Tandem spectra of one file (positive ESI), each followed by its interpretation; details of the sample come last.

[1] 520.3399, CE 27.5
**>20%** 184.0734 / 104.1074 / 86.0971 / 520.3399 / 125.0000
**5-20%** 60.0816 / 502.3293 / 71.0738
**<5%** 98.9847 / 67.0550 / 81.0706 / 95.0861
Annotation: [M+H]+ of LPC 18:2, C26H50NO7P (rule-based lipid annotation).
Peak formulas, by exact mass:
- 520.3399 precursor
- 502.3293 C26H49NO6P+ (H2O lost)
- 184.0734 C5H15NO4P+
- 125.0000 C2H6O4P+
- 104.1074 C5H14NO+
- 98.9847 H4O4P+
- 86.0971 C5H12N+
- 60.0816 C3H10N+

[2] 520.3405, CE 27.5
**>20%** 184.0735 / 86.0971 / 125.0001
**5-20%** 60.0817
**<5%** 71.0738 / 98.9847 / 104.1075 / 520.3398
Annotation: Fragments are those of a lysophosphatidylcholine. Mass fits LPC 18:2, C26H50NO7P, as [M+H]+.
Peak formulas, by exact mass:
- 520.3398 precursor
- 184.0735 C5H15NO4P+
- 125.0001 C2H6O4P+
- 86.0971 C5H12N+
- 60.0817 C3H10N+

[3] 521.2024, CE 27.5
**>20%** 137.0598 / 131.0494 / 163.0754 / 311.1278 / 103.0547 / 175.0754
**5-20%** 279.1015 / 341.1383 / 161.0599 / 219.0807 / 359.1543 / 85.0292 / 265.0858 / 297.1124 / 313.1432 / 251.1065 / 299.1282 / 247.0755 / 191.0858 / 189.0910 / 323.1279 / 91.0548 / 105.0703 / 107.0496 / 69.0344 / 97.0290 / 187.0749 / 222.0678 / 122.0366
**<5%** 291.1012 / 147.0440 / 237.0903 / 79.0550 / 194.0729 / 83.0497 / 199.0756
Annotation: The ion is C26H33O11+.
Peak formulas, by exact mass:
- 341.1383 C20H21O5+
- 323.1279 C20H19O4+
- 313.1432 C19H21O4+
- 311.1278 C19H19O4+
- 299.1282 C18H19O4+
- 297.1124 C18H17O4+
- 279.1015 C18H15O3+
- 265.0858 C17H13O3+
- 251.1065 C17H15O2+
- 247.0755 C17H11O2+
- 219.0807 C16H11O+
- 199.0756 C13H11O2+
- 191.0858 C15H11+
- 189.0910 C12H13O2+
- 187.0749 C12H11O2+
- 175.0754 C11H11O2+
- 163.0754 C10H11O2+
- 161.0599 C10H9O2+
- 147.0440 C9H7O2+
- 137.0598 C8H9O2+
- 131.0494 C9H7O+
- 107.0496 C7H7O+
- 105.0703 C8H9+
- 103.0547 C8H7+
- 97.0290 C5H5O2+
- 91.0548 C7H7+
- 85.0292 C4H5O2+
- 83.0497 C5H7O+
- 79.0550 C6H7+
- 69.0344 C4H5O+

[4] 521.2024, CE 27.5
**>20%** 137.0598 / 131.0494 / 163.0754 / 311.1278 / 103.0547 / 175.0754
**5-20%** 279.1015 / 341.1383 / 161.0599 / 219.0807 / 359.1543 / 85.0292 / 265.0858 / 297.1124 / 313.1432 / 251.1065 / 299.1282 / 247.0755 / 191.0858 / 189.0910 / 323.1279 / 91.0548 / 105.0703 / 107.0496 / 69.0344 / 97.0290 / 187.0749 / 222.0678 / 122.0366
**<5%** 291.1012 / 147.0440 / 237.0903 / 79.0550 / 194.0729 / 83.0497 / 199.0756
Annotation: The ion is C26H33O11+.
Peak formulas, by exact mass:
- 341.1383 C20H21O5+
- 323.1279 C20H19O4+
- 313.1432 C19H21O4+
- 311.1278 C19H19O4+
- 299.1282 C18H19O4+
- 297.1124 C18H17O4+
- 279.1015 C18H15O3+
- 265.0858 C17H13O3+
- 251.1065 C17H15O2+
- 247.0755 C17H11O2+
- 219.0807 C16H11O+
- 199.0756 C13H11O2+
- 191.0858 C15H11+
- 189.0910 C12H13O2+
- 187.0749 C12H11O2+
- 175.0754 C11H11O2+
- 163.0754 C10H11O2+
- 161.0599 C10H9O2+
- 147.0440 C9H7O2+
- 137.0598 C8H9O2+
- 131.0494 C9H7O+
- 107.0496 C7H7O+
- 105.0703 C8H9+
- 103.0547 C8H7+
- 97.0290 C5H5O2+
- 91.0548 C7H7+
- 85.0292 C4H5O2+
- 83.0497 C5H7O+
- 79.0550 C6H7+
- 69.0344 C4H5O+

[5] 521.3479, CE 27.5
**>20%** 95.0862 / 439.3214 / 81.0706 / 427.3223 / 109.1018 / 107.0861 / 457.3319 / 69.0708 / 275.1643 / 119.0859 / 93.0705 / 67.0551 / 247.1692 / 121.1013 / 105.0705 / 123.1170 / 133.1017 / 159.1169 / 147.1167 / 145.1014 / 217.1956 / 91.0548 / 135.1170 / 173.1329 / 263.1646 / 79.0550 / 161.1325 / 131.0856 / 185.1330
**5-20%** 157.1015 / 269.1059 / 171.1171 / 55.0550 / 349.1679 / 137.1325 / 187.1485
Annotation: The ion is C30H49O7+.
Peak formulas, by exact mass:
- 457.3319 C29H45O4+ (CH2O2 + H2O lost)
- 439.3214 C29H43O3+ (CH6O4 lost)
- 427.3223 C28H43O3+ (C2H6O4 lost)
- 275.1643 C17H23O3+
- 263.1646 C16H23O3+
- 247.1692 C16H23O2+
- 217.1956 C16H25+
- 187.1485 C14H19+
- 185.1330 C14H17+
- 173.1329 C13H17+
- 171.1171 C13H15+
- 161.1325 C12H17+
- 159.1169 C12H15+
- 157.1015 C12H13+
- 147.1167 C11H15+
- 145.1014 C11H13+
- 137.1325 C10H17+
- 135.1170 C10H15+
- 133.1017 C10H13+
- 131.0856 C10H11+
- 123.1170 C9H15+
- 121.1013 C9H13+
- 119.0859 C9H11+
- 109.1018 C8H13+
- 107.0861 C8H11+
- 105.0705 C8H9+
- 95.0862 C7H11+
- 93.0705 C7H9+
- 91.0548 C7H7+
- 81.0706 C6H9+
- 79.0550 C6H7+
- 69.0708 C5H9+
- 67.0551 C5H7+
- 55.0550 C4H7+

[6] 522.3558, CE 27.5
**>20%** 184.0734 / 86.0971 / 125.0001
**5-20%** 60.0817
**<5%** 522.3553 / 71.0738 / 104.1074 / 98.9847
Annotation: Lipid: LPC 18:1 (C26H52NO7P, [M+H]+).
Peak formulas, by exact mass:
- 522.3553 precursor
- 184.0734 C5H15NO4P+
- 125.0001 C2H6O4P+
- 86.0971 C5H12N+
- 60.0817 C3H10N+

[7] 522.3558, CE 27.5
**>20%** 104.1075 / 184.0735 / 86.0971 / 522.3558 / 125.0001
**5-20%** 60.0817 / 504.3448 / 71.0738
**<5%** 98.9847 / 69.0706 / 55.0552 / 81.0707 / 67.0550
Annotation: [M+H]+ of LPC 18:1, C26H52NO7P (rule-based lipid annotation).
Peak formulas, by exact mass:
- 522.3558 precursor
- 504.3448 C26H51NO6P+ (H2O lost)
- 184.0735 C5H15NO4P+
- 125.0001 C2H6O4P+
- 104.1075 C5H14NO+
- 98.9847 H4O4P+
- 86.0971 C5H12N+
- 60.0817 C3H10N+

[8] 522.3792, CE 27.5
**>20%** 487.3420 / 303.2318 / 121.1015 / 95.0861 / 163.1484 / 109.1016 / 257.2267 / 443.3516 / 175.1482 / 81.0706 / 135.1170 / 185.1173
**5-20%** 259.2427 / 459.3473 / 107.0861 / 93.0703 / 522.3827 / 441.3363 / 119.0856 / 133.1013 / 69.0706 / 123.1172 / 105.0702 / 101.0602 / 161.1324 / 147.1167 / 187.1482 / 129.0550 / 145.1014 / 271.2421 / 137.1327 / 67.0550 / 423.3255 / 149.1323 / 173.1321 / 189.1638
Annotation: Precursor ion composition C30H52NO6+; no structure assigned.
Peak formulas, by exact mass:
- 522.3827 precursor
- 487.3420 C30H47O5+ (H2O + NH3 lost)
- 459.3473 C29H47O4+ (CH5NO2 lost)
- 443.3516 C29H47O3+ (CH5NO3 lost)
- 441.3363 C29H45O3+ (CH7NO3 lost)
- 423.3255 C29H43O2+ (CH9NO4 lost)
- 303.2318 C20H31O2+
- 271.2421 C20H31+
- 259.2427 C19H31+
- 257.2267 C19H29+
- 189.1638 C14H21+
- 187.1482 C14H19+
- 185.1173 C10H17O3+
- 175.1482 C13H19+
- 173.1321 C13H17+
- 163.1484 C12H19+
- 161.1324 C12H17+
- 149.1323 C11H17+
- 147.1167 C11H15+
- 145.1014 C11H13+
- 137.1327 C10H17+
- 135.1170 C10H15+
- 133.1013 C10H13+
- 129.0550 C6H9O3+
- 123.1172 C9H15+
- 121.1015 C9H13+
- 119.0856 C9H11+
- 109.1016 C8H13+
- 107.0861 C8H11+
- 105.0702 C8H9+
- 101.0602 C5H9O2+
- 95.0861 C7H11+
- 93.0703 C7H9+
- 81.0706 C6H9+
- 69.0706 C5H9+
- 67.0550 C5H7+

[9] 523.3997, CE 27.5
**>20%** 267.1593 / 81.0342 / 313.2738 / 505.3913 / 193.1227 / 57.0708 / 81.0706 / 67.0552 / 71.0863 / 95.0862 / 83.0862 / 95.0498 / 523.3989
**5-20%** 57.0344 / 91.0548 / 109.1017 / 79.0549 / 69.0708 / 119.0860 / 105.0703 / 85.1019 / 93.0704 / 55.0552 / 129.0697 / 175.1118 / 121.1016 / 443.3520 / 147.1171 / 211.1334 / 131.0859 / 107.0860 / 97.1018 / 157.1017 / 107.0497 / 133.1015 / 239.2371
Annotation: C31H55O6+; most likely C31H54O6 as [M+H]+. No structure assigned.
Peak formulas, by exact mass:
- 523.3989 precursor
- 505.3913 C31H53O5+ (H2O lost)
- 443.3520 C29H47O3+ (C2H8O3 lost)
- 313.2738 C19H37O3+
- 267.1593 C15H23O4+
- 239.2371 C16H31O+
- 211.1334 C12H19O3+
- 193.1227 C12H17O2+
- 175.1118 C12H15O+
- 157.1017 C12H13+
- 147.1171 C11H15+
- 133.1015 C10H13+
- 131.0859 C10H11+
- 129.0697 C10H9+
- 121.1016 C9H13+
- 119.0860 C9H11+
- 109.1017 C8H13+
- 107.0860 C8H11+
- 107.0497 C7H7O+
- 105.0703 C8H9+
- 97.1018 C7H13+
- 95.0862 C7H11+
- 95.0498 C6H7O+
- 93.0704 C7H9+
- 91.0548 C7H7+
- 85.1019 C6H13+
- 83.0862 C6H11+
- 81.0706 C6H9+
- 81.0342 C5H5O+
- 79.0549 C6H7+
- 71.0863 C5H11+
- 69.0708 C5H9+
- 67.0552 C5H7+
- 57.0708 C4H9+
- 57.0344 C3H5O+
- 55.0552 C4H7+

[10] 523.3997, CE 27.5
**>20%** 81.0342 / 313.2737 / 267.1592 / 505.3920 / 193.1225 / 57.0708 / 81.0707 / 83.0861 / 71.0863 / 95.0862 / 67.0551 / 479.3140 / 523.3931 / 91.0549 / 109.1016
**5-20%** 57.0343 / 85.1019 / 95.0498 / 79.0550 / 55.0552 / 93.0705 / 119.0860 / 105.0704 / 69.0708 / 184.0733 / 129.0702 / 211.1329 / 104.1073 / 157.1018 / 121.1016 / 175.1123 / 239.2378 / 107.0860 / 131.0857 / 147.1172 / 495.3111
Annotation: C31H55O6+; most likely C31H54O6 as [M+H]+. No structure assigned.
Peak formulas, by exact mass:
- 505.3920 C31H53O5+ (H2O lost)
- 313.2737 C19H37O3+
- 267.1592 C15H23O4+
- 239.2378 C16H31O+
- 211.1329 C12H19O3+
- 193.1225 C12H17O2+
- 184.0733 C9H12O4+•
- 175.1123 C12H15O+
- 157.1018 C12H13+
- 147.1172 C11H15+
- 131.0857 C10H11+
- 129.0702 C10H9+
- 121.1016 C9H13+
- 119.0860 C9H11+
- 109.1016 C8H13+
- 107.0860 C8H11+
- 105.0704 C8H9+
- 95.0862 C7H11+
- 95.0498 C6H7O+
- 93.0705 C7H9+
- 91.0549 C7H7+
- 85.1019 C6H13+
- 83.0861 C6H11+
- 81.0707 C6H9+
- 81.0342 C5H5O+
- 79.0550 C6H7+
- 71.0863 C5H11+
- 69.0708 C5H9+
- 67.0551 C5H7+
- 57.0708 C4H9+
- 57.0343 C3H5O+
- 55.0552 C4H7+

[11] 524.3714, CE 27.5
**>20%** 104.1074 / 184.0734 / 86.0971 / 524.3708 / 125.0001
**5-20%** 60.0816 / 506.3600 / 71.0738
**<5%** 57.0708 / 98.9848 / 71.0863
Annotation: lysophosphatidylcholine; LPC 18:0; C26H54NO7P; [M+H]+.
Peak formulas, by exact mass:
- 524.3708 precursor
- 506.3600 C26H53NO6P+ (H2O lost)
- 184.0734 C5H15NO4P+
- 125.0001 C2H6O4P+
- 104.1074 C5H14NO+
- 86.0971 C5H12N+
- 60.0816 C3H10N+

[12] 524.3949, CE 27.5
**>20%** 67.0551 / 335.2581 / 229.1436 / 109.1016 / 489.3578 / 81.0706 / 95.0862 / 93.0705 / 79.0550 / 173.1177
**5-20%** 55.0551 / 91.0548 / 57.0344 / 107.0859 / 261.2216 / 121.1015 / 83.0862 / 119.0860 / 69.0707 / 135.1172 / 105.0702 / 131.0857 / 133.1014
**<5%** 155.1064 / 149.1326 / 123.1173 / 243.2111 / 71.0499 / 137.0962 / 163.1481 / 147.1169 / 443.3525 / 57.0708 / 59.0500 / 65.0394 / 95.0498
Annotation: The ion is C30H54NO6+. Likely class: Glycerolipids.
Peak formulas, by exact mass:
- 489.3578 C30H49O5+ (H2O + NH3 lost)
- 335.2581 C21H35O3+
- 261.2216 C18H29O+
- 229.1436 C12H21O4+
- 173.1177 C9H17O3+
- 155.1064 C9H15O2+
- 149.1326 C11H17+
- 135.1172 C10H15+
- 133.1014 C10H13+
- 131.0857 C10H11+
- 123.1173 C9H15+
- 121.1015 C9H13+
- 119.0860 C9H11+
- 109.1016 C8H13+
- 107.0859 C8H11+
- 105.0702 C8H9+
- 95.0862 C7H11+
- 93.0705 C7H9+
- 91.0548 C7H7+
- 83.0862 C6H11+
- 81.0706 C6H9+
- 79.0550 C6H7+
- 69.0707 C5H9+
- 67.0551 C5H7+
- 57.0344 C3H5O+
- 55.0551 C4H7+

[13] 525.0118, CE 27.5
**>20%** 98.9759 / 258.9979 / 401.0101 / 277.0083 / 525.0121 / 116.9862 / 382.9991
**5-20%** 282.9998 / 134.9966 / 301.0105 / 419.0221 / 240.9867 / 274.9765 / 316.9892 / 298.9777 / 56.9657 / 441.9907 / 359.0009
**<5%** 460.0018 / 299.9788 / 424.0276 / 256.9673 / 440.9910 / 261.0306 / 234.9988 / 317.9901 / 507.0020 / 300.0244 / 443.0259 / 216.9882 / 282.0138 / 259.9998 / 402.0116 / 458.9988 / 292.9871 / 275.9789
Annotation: Ion C17H8ClF2N8O8+; neutral C17H7ClF2N8O8, RDBE 17; structure open.
Peak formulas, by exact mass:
- 525.0121 precursor
- 419.0221 C15H6ClF2N8O3+

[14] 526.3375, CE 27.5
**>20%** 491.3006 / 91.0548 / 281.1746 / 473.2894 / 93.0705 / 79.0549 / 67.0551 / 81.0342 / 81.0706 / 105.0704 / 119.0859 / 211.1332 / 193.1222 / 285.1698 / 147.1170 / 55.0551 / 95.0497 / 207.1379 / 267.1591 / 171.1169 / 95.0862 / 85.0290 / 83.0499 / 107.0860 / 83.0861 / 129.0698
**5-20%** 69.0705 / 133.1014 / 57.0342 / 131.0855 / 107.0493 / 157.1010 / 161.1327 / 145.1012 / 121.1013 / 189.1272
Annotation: C28H48NO8+; most likely C28H44O8 as [M+NH4]+. No structure assigned.
Peak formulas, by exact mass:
- 491.3006 C28H43O7+ (H2O + NH3 lost)
- 473.2894 C28H41O6+ (2 H2O + NH3 lost)
- 285.1698 C15H25O5+
- 281.1746 C16H25O4+
- 267.1591 C15H23O4+
- 211.1332 C12H19O3+
- 207.1379 C13H19O2+
- 193.1222 C12H17O2+
- 189.1272 C13H17O+
- 171.1169 C13H15+
- 161.1327 C12H17+
- 157.1010 C12H13+
- 147.1170 C11H15+
- 145.1012 C11H13+
- 133.1014 C10H13+
- 131.0855 C10H11+
- 129.0698 C10H9+
- 121.1013 C9H13+
- 119.0859 C9H11+
- 107.0860 C8H11+
- 107.0493 C7H7O+
- 105.0704 C8H9+
- 95.0862 C7H11+
- 95.0497 C6H7O+
- 93.0705 C7H9+
- 91.0548 C7H7+
- 85.0290 C4H5O2+
- 83.0861 C6H11+
- 83.0499 C5H7O+
- 81.0706 C6H9+
- 81.0342 C5H5O+
- 79.0549 C6H7+
- 69.0705 C5H9+
- 67.0551 C5H7+
- 57.0342 C3H5O+
- 55.0551 C4H7+

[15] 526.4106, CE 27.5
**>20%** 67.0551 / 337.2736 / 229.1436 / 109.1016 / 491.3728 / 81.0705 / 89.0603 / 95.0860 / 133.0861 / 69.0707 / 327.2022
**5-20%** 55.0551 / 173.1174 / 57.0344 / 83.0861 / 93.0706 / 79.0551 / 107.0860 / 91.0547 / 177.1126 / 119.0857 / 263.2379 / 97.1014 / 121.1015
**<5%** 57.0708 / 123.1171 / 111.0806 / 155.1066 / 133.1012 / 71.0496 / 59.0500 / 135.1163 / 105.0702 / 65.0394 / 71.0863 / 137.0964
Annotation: The ion is C30H56NO6+.
Peak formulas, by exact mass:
- 491.3728 C30H51O5+ (H2O + NH3 lost)
- 337.2736 C21H37O3+
- 263.2379 C18H31O+
- 229.1436 C12H21O4+
- 173.1174 C9H17O3+
- 155.1066 C9H15O2+
- 135.1163 C10H15+
- 133.1012 C10H13+
- 123.1171 C9H15+
- 121.1015 C9H13+
- 119.0857 C9H11+
- 111.0806 C7H11O+
- 109.1016 C8H13+
- 107.0860 C8H11+
- 105.0702 C8H9+
- 97.1014 C7H13+
- 95.0860 C7H11+
- 93.0706 C7H9+
- 91.0547 C7H7+
- 83.0861 C6H11+
- 81.0705 C6H9+
- 79.0551 C6H7+
- 71.0496 C4H7O+
- 69.0707 C5H9+
- 67.0551 C5H7+
- 59.0500 C3H7O+
- 57.0708 C4H9+
- 57.0344 C3H5O+
- 55.0551 C4H7+

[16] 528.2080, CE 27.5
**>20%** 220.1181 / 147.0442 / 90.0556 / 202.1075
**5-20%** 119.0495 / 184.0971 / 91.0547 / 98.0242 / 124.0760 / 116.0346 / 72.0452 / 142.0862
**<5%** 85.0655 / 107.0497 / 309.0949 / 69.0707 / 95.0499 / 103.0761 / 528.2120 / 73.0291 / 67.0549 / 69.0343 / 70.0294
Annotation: C24H34NO12+; most likely C24H33NO12 as [M+H]+. No structure assigned.
Peak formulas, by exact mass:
- 528.2120 precursor
- 220.1181 C9H18NO5+
- 202.1075 C9H16NO4+
- 184.0971 C9H14NO3+
- 147.0442 C9H7O2+
- 142.0862 C7H12NO2+
- 124.0760 C7H10NO+
- 119.0495 C8H7O+
- 116.0346 C4H6NO3+
- 98.0242 C4H4NO2+
- 91.0547 C7H7+
- 90.0556 C3H8NO2+
- 72.0452 C3H6NO+

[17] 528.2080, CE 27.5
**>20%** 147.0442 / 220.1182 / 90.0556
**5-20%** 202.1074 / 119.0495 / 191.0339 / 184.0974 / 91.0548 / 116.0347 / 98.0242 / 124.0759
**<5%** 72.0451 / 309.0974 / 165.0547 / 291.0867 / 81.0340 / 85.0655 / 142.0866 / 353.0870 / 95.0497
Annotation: C24H34NO12+; most likely C24H33NO12 as [M+H]+. No structure assigned.
Peak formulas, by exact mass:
- 309.0974 C15H17O7+
- 220.1182 C9H18NO5+
- 202.1074 C9H16NO4+
- 191.0339 C10H7O4+
- 184.0974 C9H14NO3+
- 147.0442 C9H7O2+
- 124.0759 C7H10NO+
- 119.0495 C8H7O+
- 116.0347 C4H6NO3+
- 98.0242 C4H4NO2+
- 91.0548 C7H7+
- 90.0556 C3H8NO2+
- 72.0451 C3H6NO+

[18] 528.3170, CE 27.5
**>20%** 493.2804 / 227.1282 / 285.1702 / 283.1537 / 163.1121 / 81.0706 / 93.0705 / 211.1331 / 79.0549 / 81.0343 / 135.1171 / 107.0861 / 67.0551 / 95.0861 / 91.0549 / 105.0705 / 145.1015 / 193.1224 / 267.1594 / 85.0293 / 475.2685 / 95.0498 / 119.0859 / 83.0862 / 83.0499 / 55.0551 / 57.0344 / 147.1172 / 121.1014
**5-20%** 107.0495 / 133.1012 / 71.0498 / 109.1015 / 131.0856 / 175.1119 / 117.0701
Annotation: C27H46NO9+; most likely C27H42O9 as [M+NH4]+. No structure assigned.
Peak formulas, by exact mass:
- 493.2804 C27H41O8+ (H2O + NH3 lost)
- 475.2685 C27H39O7+ (2 H2O + NH3 lost)
- 285.1702 C15H25O5+
- 283.1537 C15H23O5+
- 267.1594 C15H23O4+
- 227.1282 C12H19O4+
- 211.1331 C12H19O3+
- 193.1224 C12H17O2+
- 175.1119 C12H15O+
- 163.1121 C11H15O+
- 147.1172 C11H15+
- 145.1015 C11H13+
- 135.1171 C10H15+
- 133.1012 C10H13+
- 131.0856 C10H11+
- 121.1014 C9H13+
- 119.0859 C9H11+
- 117.0701 C9H9+
- 109.1015 C8H13+
- 107.0861 C8H11+
- 107.0495 C7H7O+
- 105.0705 C8H9+
- 95.0861 C7H11+
- 95.0498 C6H7O+
- 93.0705 C7H9+
- 91.0549 C7H7+
- 85.0293 C4H5O2+
- 83.0862 C6H11+
- 83.0499 C5H7O+
- 81.0706 C6H9+
- 81.0343 C5H5O+
- 79.0549 C6H7+
- 71.0498 C4H7O+
- 67.0551 C5H7+
- 57.0344 C3H5O+
- 55.0551 C4H7+

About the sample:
Source given for the study: Salix chienii
MS platform: Q Exactive
Title: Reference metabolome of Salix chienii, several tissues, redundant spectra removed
